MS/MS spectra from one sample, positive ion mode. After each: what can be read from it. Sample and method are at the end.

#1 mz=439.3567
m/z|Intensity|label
105.0697|0.42|C8H9+
107.0851|0.95|C8H11+
109.1010|0.69|C8H13+
119.0847|0.88|C9H11+
121.1004|0.92|
123.1166|0.27|C9H15+
133.1008|0.68|
135.1162|0.60|C10H15+
137.1315|0.16|C10H17+
145.1005|0.12|C11H13+
147.1163|0.60|C11H15+
149.1316|0.32|C11H17+
153.0906|0.11|C9H13O2+
159.1160|0.13|C12H15+
161.1321|0.24|C12H17+
163.1474|0.21|C12H19+
175.1481|0.24|C13H19+
177.1630|0.14|C13H21+
189.1634|0.79|C14H21+
191.1790|0.36|C14H23+
201.1635|0.12|C15H21+
203.1790|1.00|C15H23+
Annotation: Ion formula C30H47O2+; adduct and structure open. Observed at 827 s.

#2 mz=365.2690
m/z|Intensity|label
105.0694|0.04|
107.0850|0.07|C8H11+
109.0645|0.48|C7H9O+
109.1011|0.03|
119.0849|0.03|
123.0794|0.08|C8H11O+
135.0791|0.04|C9H11O+
137.0585|0.06|C8H9O2+
151.0755|0.31|C9H11O2+
193.1219|0.04|
263.2001|1.00|C17H27O2+
347.2563|0.03|
Annotation: Ion formula C22H37O4+; adduct and structure open. Observed at 827 s.

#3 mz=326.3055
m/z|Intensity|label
105.0697|0.48|C8H9+
107.0848|0.48|C8H11+
109.1004|0.77|C8H13+
111.0788|0.52|
111.1178|0.34|
112.0751|0.56|C6H10NO+
117.0691|0.23|C9H9+
121.1003|1.00|
123.0796|0.22|C8H11O+
123.1165|0.13|C9H15+
124.9894|0.12|
127.1148|0.16|
135.1142|0.36|
151.1100|0.19|
159.1215|0.06|
172.9868|0.08|
308.1991|0.03|
Annotation: Ion formula C20H40NO2+; adduct and structure open. Observed at 833 s.

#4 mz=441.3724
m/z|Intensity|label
105.0695|0.22|C8H9+
107.0851|1.00|C8H11+
109.1012|0.96|C8H13+
119.0844|0.83|C9H11+
121.0640|0.18|C8H9O+
121.1000|0.71|
123.1169|0.50|C9H15+
125.0963|0.21|C8H13O+
133.1005|0.24|
135.1161|0.53|C10H15+
137.0956|0.19|C9H13O+
145.1014|0.24|C11H13+
147.1156|0.63|C11H15+
149.1313|0.41|C11H17+
155.0841|0.17|C12H11+
157.1001|0.16|C12H13+
159.1169|0.37|C12H15+
161.1322|0.30|C12H17+
173.1320|0.70|C13H17+
175.1452|0.45|
190.0927|0.18|
203.1045|0.29|
Annotation: Ion formula C30H49O2+; adduct and structure open. Observed at 839 s.

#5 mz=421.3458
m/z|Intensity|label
105.0691|0.73|C8H9+
107.0853|1.00|C8H11+
109.1007|0.54|C8H13+
113.0949|0.22|C7H13O+
117.0694|0.17|C9H9+
119.0840|0.37|
121.1004|0.85|
123.1161|0.91|C9H15+
129.0672|0.23|
131.0840|0.34|
133.1009|0.83|
135.1161|0.68|C10H15+
141.0671|0.19|
143.0853|0.23|C11H11+
149.0941|0.23|
157.1004|0.59|C12H13+
159.1173|0.65|C12H15+
161.1340|0.28|
175.1478|0.24|C13H19+
185.1319|0.32|C14H17+
199.1484|0.33|C15H19+
237.1265|0.19|C17H17O+
Annotation: Ion formula C30H45O+; adduct and structure open. This ion alone may not settle the call. Observed at 839 s.

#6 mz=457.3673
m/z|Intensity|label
103.0524|0.27|
105.0702|0.61|C8H9+
107.0855|0.73|C8H11+
109.0999|0.77|C8H13+
119.0842|0.53|C9H11+
121.0639|1.00|C8H9O+
121.1000|0.71|
122.0674|0.34|
123.1153|0.44|
125.0929|0.29|
135.1181|0.31|
137.0950|0.31|C9H13O+
145.1012|0.45|C11H13+
147.1161|0.38|C11H15+
149.1315|0.36|C11H17+
159.1161|0.38|C12H15+
161.1310|0.49|C12H17+
175.1488|0.24|
177.1267|0.35|C12H17O+
197.1148|0.30|
201.1682|0.26|
234.1931|0.33|
Annotation: Ion formula C30H49O3+; adduct and structure open. Observed at 840 s.

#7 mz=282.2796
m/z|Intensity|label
100.0749|0.62|C5H10NO+
100.1114|0.20|C6H14N+
102.0913|0.03|
105.0697|0.21|C8H9+
107.0853|1.00|C8H11+
109.1012|0.46|C8H13+
111.0795|0.39|C7H11O+
111.1154|0.05|
112.1113|0.03|
114.0899|0.14|
114.1269|0.17|C7H16N+
121.1001|0.35|
123.1164|0.06|C9H15+
124.1120|0.05|C8H14N+
125.0953|0.21|C8H13O+
128.1070|0.03|
128.1425|0.05|C8H18N+
135.1149|0.07|
139.1102|0.04|
142.1557|0.03|
148.1113|0.03|
240.2675|0.06|C16H34N+
Annotation: Ion formula C18H36NO+; adduct and structure open. Observed at 859 s.

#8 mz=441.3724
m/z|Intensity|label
105.0701|0.44|C8H9+
107.0850|0.61|C8H11+
109.1003|1.00|C8H13+
119.0844|0.59|C9H11+
121.1001|0.23|
123.1163|0.37|C9H15+
131.0853|0.19|C10H11+
133.1019|0.23|
143.0862|0.10|
145.1004|0.24|C11H13+
147.1158|0.22|C11H15+
149.1293|0.14|
157.1028|0.10|
159.1140|0.12|
161.1335|0.11|
169.0987|0.11|
173.1326|0.09|C13H17+
185.1337|0.10|
187.1478|0.19|C14H19+
189.1627|0.14|C14H21+
211.1451|0.10|
225.1642|0.10|C17H21+
Annotation: Ion formula C30H49O2+; adduct and structure open. Observed at 861 s.

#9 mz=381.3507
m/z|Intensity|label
105.0692|0.67|C8H9+
107.0847|0.81|C8H11+
109.1012|0.81|C8H13+
111.1159|0.12|C8H15+
117.0676|0.24|
119.0839|0.12|
121.1005|0.35|
123.1163|0.23|C9H15+
129.0681|0.34|
131.0851|0.36|C10H11+
133.1007|0.98|
135.1143|0.14|
137.0945|0.10|
143.0848|0.28|C11H11+
145.1001|1.00|C11H13+
147.1155|0.26|C11H15+
149.1736|0.11|
156.9789|0.12|
157.1012|0.29|C12H13+
159.1179|0.25|
161.1329|0.17|C12H17+
173.1326|0.12|C13H17+
Annotation: Ion formula C28H45+; adduct and structure open. Observed at 864 s.

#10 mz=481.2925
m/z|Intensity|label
103.0523|0.12|
107.0840|0.12|
109.0675|0.22|
109.1008|0.62|C8H13+
115.0740|0.15|C6H11O2+
124.1196|0.15|
133.1005|0.31|
135.1170|0.17|C10H15+
137.0945|0.08|
159.1129|0.15|
167.0662|0.18|
171.0307|0.10|
171.1185|0.09|
179.1706|0.10|
183.1160|0.09|C14H15+
187.1101|0.26|C13H15O+
197.0821|0.18|
199.1482|0.18|C15H19+
207.1352|0.16|C11H20NaO2+
225.1279|0.09|C16H17O+
355.2252|1.00|
481.2865|0.34|C28H42NaO5+ (precursor)
Annotation: Ion formula C28H42NaO5+; adduct and structure open. This ion alone may not settle the call. Observed at 869 s.

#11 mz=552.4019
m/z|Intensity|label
104.1064|0.93|C5H14NO+
124.9994|0.16|C2H6O4P+
166.0620|0.03|
184.0726|1.00|C5H15NO4P+
Annotation: Level 3: LPC 20:0 | C28H58NO7P | [M+H]+. Observed at 882 s.

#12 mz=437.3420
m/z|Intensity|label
105.0695|0.49|C8H9+
107.0850|0.78|C8H11+
108.0429|0.84|
109.1009|0.40|C8H13+
119.0857|0.89|C9H11+
121.1002|0.63|
123.0704|0.20|
123.1163|0.40|C9H15+
131.0861|0.29|
143.0887|0.28|
145.1006|1.00|C11H13+
147.1159|0.61|C11H15+
149.0945|0.33|
159.1161|0.21|C12H15+
163.1103|0.27|C11H15O+
173.1308|0.38|C13H17+
185.1302|0.32|
189.1633|0.49|C14H21+
201.1623|0.49|C15H21+
243.2121|0.22|
252.1874|0.25|C19H24+•
337.2143|0.22|C23H29O2+
Annotation: Ion formula C30H45O2+; adduct and structure open. Observed at 901 s.

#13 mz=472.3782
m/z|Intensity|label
105.0694|0.75|C8H9+
107.0852|0.94|C8H11+
109.1010|0.36|C8H13+
111.0782|0.08|
119.0846|1.00|C9H11+
121.1000|0.65|
123.1158|0.15|C9H15+
133.1011|0.61|
135.1158|0.12|C10H15+
143.0851|0.23|C11H11+
145.1008|0.21|C11H13+
147.1162|0.52|C11H15+
149.1320|0.27|C11H17+
157.0988|0.12|
158.1077|0.09|
159.1142|0.31|
161.0945|0.11|
161.1312|0.19|C12H17+
171.1166|0.19|C13H15+
175.1449|0.10|
185.1329|0.08|
187.1476|0.21|C14H19+
Annotation: Likely formula C30H46O3 ([M+NH4]+, ion C30H50NO3+). Observed at 906 s.

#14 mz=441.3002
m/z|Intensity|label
105.0696|0.22|C8H9+
107.0852|1.00|C8H11+
109.0644|0.68|C7H9O+
109.1013|0.29|C8H13+
117.0696|0.07|C9H9+
119.0849|0.24|C9H11+
121.1002|0.56|
123.1162|0.12|C9H15+
131.0856|0.13|C10H11+
133.1006|0.20|
135.1150|0.20|
143.0850|0.16|C11H11+
145.1018|0.22|
147.1161|0.24|C11H15+
149.1318|0.68|C11H17+
157.1011|0.08|C12H13+
161.1311|0.08|C12H17+
163.1466|0.08|
171.1163|0.10|C13H15+
187.1473|0.09|C14H19+
191.1057|0.09|
199.1478|0.06|C15H19+
Annotation: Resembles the [M+H]+ spectrum of Orbifomitellic acid (CC(C)=CCCC(C)C1CCC2(C)C3=C(CCC12C)C1(C)CCC(O)C(C)(C(=O)O)C1CC3=O, m/z 471.3469); the precursor differs by -C2H6. So [M+H]+ of C28H40O4. Treat the relationship as a lead only. Observed at 906 s.

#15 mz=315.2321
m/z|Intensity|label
103.0532|0.15|C8H7+
105.0696|0.73|C8H9+
107.0850|1.00|C8H11+
116.0624|0.12|C9H8+•
117.0701|0.38|C9H9+
119.0841|0.41|C9H11+
121.0650|0.16|C8H9O+
121.1008|0.17|
129.0681|0.29|
130.0783|0.13|
131.0857|0.25|C10H11+
133.0637|0.12|C9H9O+
137.0586|0.11|C8H9O2+
141.0699|0.17|C11H9+
142.0766|0.17|C11H10+•
143.0849|0.36|C11H11+
145.0637|0.14|C10H9O+
145.1005|0.17|C11H13+
147.1161|0.11|C11H15+
156.0923|0.12|C12H12+•
157.1002|0.25|C12H13+
161.0622|0.10|
Annotation: Ion formula C21H31O2+; adduct and structure open. Observed at 907 s.

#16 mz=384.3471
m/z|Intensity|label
100.0745|0.99|C5H10NO+
105.0694|0.61|C8H9+
107.0850|0.77|C8H11+
109.1009|0.69|C8H13+
110.0928|0.11|
111.0798|0.56|C7H11O+
111.1160|0.20|C8H15+
114.0564|0.09|
121.1002|1.00|
124.1164|0.23|
139.1099|0.55|
147.1158|0.17|C11H15+
149.1317|0.29|C11H17+
153.1261|0.09|C10H17O+
163.1465|0.27|
176.1443|0.12|
184.2077|0.10|
205.1889|0.11|
253.0631|0.07|
254.2912|0.18|
260.1977|0.18|
296.3300|0.11|C20H42N+
Annotation: Ion formula C23H46NO3+; adduct and structure open. Observed at 912 s.

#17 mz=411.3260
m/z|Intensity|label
105.0694|0.03|
107.0845|0.04|C8H11+
109.1011|0.03|
117.0699|0.02|
119.0853|0.03|
121.1004|0.03|
135.0790|0.03|
145.0643|0.04|
145.1006|0.08|C11H13+
147.0793|0.07|C10H11O+
149.0947|0.04|
155.0842|0.04|
158.0723|0.08|
161.0946|0.02|
173.0960|1.00|C12H13O+
175.1115|0.10|C12H15O+
187.1102|0.02|
191.1059|0.33|C12H15O2+
213.1264|0.04|C15H17O+
215.1415|0.03|
Annotation: Ion formula C28H43O2+; adduct and structure open. Observed at 923 s.

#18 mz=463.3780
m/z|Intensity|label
107.0484|0.18|C7H7O+
107.0845|0.24|C8H11+
109.0647|0.30|C7H9O+
109.1007|0.32|C8H13+
119.0853|0.12|C9H11+
121.0994|0.21|
123.0785|0.12|
133.1014|0.15|
135.0792|0.17|C9H11O+
137.0585|1.00|C8H9O2+
149.0219|0.13|C8H5O3+
149.0594|0.12|C9H9O2+
151.0749|0.22|C9H11O2+
165.0904|0.32|C10H13O2+
167.0704|0.20|C9H11O3+
175.1117|0.14|C12H15O+
177.0905|0.34|C11H13O2+
179.0692|0.97|C10H11O3+
203.1054|0.15|C13H15O2+
229.1246|0.17|
427.3560|0.14|C29H47O2+
445.3700|0.14|
Annotation: Likely formula C29H50O4 ([M+H]+, ion C29H51O4+). Observed at 931 s.

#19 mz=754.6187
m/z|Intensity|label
104.1068|1.00|C5H14NO+
132.1015|0.26|C6H14NO2+
178.1071|0.06|C7H16NO4+
754.6179|0.95|C44H84NO8+ (precursor)
Annotation: Ion formula probably C44H84NO8+. Observed at 966 s.

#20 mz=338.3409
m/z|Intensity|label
100.0751|0.89|C5H10NO+
100.1110|0.05|
102.0911|0.06|
105.0693|0.05|
107.0851|1.00|C8H11+
109.1015|0.49|C8H13+
110.0958|0.04|
111.0799|0.46|C7H11O+
111.1165|0.08|
114.0901|0.29|C6H12NO+
114.1273|0.08|
121.1005|0.54|
123.1168|0.12|C9H15+
125.0956|0.19|C8H13O+
126.1267|0.04|
128.1060|0.07|C7H14NO+
128.1422|0.06|
135.1154|0.31|C10H15+
139.1108|0.07|C9H15O+
149.1326|0.05|C11H17+
153.1263|0.05|
156.1739|0.07|
Annotation: Tentative: FA 22:1 amide (C22H43NO, [M+H]+). The chain is known only by its carbons and double bonds. Observed at 988 s.

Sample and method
Organism or sample type: Oldenlandia diffusa
Acquired on: 6545 Q-TOF LC/MS
Study design: Herbal medicine extract of Oldenlandia diffusa (BHSSC) was prepared with 50% ethanol and profiled by LC-Q-TOF in positive ion mode. Five replicate data-dependent acquisition runs are provided with no comparison groups.
Preparation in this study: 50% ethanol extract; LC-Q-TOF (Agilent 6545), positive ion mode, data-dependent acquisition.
Material: herbal medicine (traditional Chinese medicine) extract
Extract: 50% ethanol
Study: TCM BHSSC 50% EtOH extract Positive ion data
Tags: TCM, 50% EtOH extract
Repository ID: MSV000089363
